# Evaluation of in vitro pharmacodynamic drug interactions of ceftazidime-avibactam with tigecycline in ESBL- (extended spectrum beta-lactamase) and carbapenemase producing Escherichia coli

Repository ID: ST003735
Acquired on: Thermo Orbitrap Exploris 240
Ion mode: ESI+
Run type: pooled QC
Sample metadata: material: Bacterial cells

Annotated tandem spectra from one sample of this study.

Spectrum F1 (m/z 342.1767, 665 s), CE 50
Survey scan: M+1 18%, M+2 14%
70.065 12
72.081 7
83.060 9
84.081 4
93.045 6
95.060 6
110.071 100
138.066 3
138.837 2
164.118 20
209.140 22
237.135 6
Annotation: Likely formula C14H23N5O5 ([M+H]+, ion C14H24N5O5+). Likely class: Polypeptides. Confidence 1.00.
Candidates for C14H23N5O5 [M+H]+, with the chance of each: 48% CC(C)C(NC(=O)C(N)Cc1cnc[nH]1)C(=O)NC(CO)C(=O)O | 52% something else
Assigned peaks: m/z 70.065 C4H8N+ | m/z 72.081 C4H10N+ | m/z 83.060 C4H7N2+ | m/z 84.081 C5H10N+ | m/z 93.045 C5H5N2+ | m/z 95.060 C5H7N2+ | m/z 110.071 C5H8N3+ | m/z 164.118 C9H14N3+ | m/z 209.140 C10H17N4O+

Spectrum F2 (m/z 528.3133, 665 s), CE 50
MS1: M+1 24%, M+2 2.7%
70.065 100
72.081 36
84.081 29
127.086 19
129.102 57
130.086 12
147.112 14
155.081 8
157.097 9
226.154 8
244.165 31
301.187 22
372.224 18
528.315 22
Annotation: Likely formula C23H41N7O7 ([M+H]+, ion C23H42N7O7+). Likely class: Polypeptides. Confidence 0.99.
Assigned peaks: m/z 70.065 C4H8N+ | m/z 72.081 C4H10N+ | m/z 84.081 C5H10N+ | m/z 127.086 C6H11N2O+ | m/z 129.102 C6H13N2O+ | m/z 130.086 C6H12NO2+ | m/z 147.112 C6H15N2O2+ | m/z 155.081 C7H11N2O2+ | m/z 157.097 C7H13N2O2+ | m/z 226.154 C11H20N3O2+ | m/z 244.165 C11H22N3O3+ | m/z 301.187 C13H25N4O4+ | m/z 372.224 C16H30N5O5+ | m/z 528.315 C23H42N7O7+ precursor

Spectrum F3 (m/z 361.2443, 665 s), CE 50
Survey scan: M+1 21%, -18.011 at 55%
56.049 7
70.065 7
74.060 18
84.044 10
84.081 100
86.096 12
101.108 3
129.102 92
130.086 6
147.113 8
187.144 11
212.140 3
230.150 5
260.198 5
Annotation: Likely formula C16H32N4O5 ([M+H]+, ion C16H33N4O5+). Likely class: Polypeptides. Confidence 1.00.
Candidates for C16H32N4O5 [M+H]+, with the chance of each: 27% Thr-Lys-Leu, CC(C)CC(NC(=O)C(CCCCN)NC(=O)C(N)C(C)O)C(=O)O | 5% Thr-Lys-Ile, CCC(C)C(NC(=O)C(CCCCN)NC(=O)C(N)C(C)O)C(=O)O | 68% something else
Assigned peaks: m/z 56.049 C3H6N+ | m/z 70.065 C4H8N+ | m/z 74.060 C3H8NO+ | m/z 84.044 C4H6NO+ | m/z 84.081 C5H10N+ | m/z 86.096 C5H12N+ | m/z 129.102 C6H13N2O+ | m/z 130.086 C6H12NO2+ | m/z 147.113 C6H15N2O2+ | m/z 187.144 C9H19N2O2+ | m/z 230.150 C10H20N3O3+

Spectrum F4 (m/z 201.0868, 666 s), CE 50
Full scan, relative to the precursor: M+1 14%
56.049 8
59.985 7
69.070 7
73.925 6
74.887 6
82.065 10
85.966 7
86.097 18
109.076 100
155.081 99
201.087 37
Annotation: Likely formula C8H12N2O4 ([M+H]+, ion C8H13N2O4+). Likely class: Carboxylic acids and derivatives. Confidence 0.91.
Assigned peaks: m/z 56.049 C3H6N+ | m/z 69.070 C5H9+ | m/z 82.065 C5H8N+ | m/z 86.097 C5H12N+ | m/z 109.076 C6H9N2+ (loss of C2H4O4) | m/z 155.081 C7H11N2O2+ (loss of CH2O2) | m/z 201.087 C8H13N2O4+ precursor

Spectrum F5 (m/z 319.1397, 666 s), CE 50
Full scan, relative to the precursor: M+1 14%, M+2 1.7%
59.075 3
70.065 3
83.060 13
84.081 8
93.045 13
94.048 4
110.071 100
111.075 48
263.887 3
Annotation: Likely formula C15H18N4O4 ([M+H]+, ion C15H19N4O4+). Confidence 0.98.
Candidates for C15H18N4O4 [M+H]+, with the chance of each: 43% histidyltyrosine, NC(Cc1cnc[nH]1)C(=O)NC(Cc1ccc(O)cc1)C(=O)O | 10% YH dipeptide, NC(Cc1ccc(O)cc1)C(=O)NC(Cc1cnc[nH]1)C(=O)O | 47% something else
Assigned peaks: m/z 83.060 C4H7N2+ | m/z 84.081 C5H10N+ | m/z 93.045 C5H5N2+ | m/z 110.071 C5H8N3+

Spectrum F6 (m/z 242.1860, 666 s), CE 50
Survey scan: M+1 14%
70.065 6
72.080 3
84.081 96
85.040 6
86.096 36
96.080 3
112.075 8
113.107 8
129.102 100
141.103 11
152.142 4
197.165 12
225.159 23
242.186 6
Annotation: Likely formula C12H23N3O2 ([M+H]+, ion C12H24N3O2+). Confidence 0.77.
Candidates for C12H23N3O2 [M+H]+, with the chance of each: 24% 3-(4-aminobutyl)-6-(2-methylpropyl)piperazine-2,5-dione, CC(C)CC1NC(=O)C(CCCCN)NC1=O | 4% 3-(4-aminobutyl)-6-[(2S)-butan-2-yl]piperazine-2,5-dione, CCC(C)C1NC(=O)C(CCCCN)NC1=O (in silico) | 72% something else
Assigned peaks: m/z 70.065 C4H8N+ | m/z 84.081 C5H10N+ | m/z 85.040 C3H5N2O+ | m/z 86.096 C5H12N+ | m/z 112.075 C6H10NO+ | m/z 113.107 C6H13N2+ | m/z 129.102 C6H13N2O+ | m/z 141.103 C7H13N2O+ | m/z 152.142 C10H18N+ (loss of C2H6N2O2) | m/z 197.165 C11H21N2O+ (loss of CH3NO) | m/z 225.159 C12H21N2O2+ (loss of NH3) | m/z 242.186 C12H24N3O2+ precursor

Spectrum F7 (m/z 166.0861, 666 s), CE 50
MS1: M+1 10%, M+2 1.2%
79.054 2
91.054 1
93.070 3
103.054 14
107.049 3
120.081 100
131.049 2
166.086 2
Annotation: Neutral formula C9H11NO2 ([M+H]+); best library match Phenylalanine, SMILES NC(Cc1ccccc1)C(=O)O. A positional isomer or stereoisomer could give the same spectrum.
Assigned peaks: m/z 79.054 C6H7+ (loss of C3H5NO2) | m/z 91.054 C7H7+ (loss of C2H5NO2) | m/z 93.070 C7H9+ (loss of C2H3NO2) | m/z 103.054 C8H7+ (loss of CH5NO2) | m/z 107.049 C7H7O+ (loss of C2H5NO) | m/z 120.081 C8H10N+ (loss of CH2O2) | m/z 131.049 C9H7O+ (loss of H2O + NH3) | m/z 166.086 C9H12NO2+ precursor

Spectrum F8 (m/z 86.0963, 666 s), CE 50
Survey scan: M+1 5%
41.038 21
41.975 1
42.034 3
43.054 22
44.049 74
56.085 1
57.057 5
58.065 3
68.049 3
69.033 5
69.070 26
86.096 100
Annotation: Composition C5H12N+; not identified further. May be an in-source fragment. Confidence 1.00.
Assigned peaks: m/z 41.038 C3H5+ (loss of C2H7N) | m/z 42.034 C2H4N+ (loss of C3H8) | m/z 43.054 C3H7+ (loss of C2H5N) | m/z 44.049 C2H6N+ (loss of C3H6) | m/z 58.065 C3H8N+ (loss of C2H4) | m/z 69.070 C5H9+ (loss of NH3) | m/z 86.096 C5H12N+ precursor
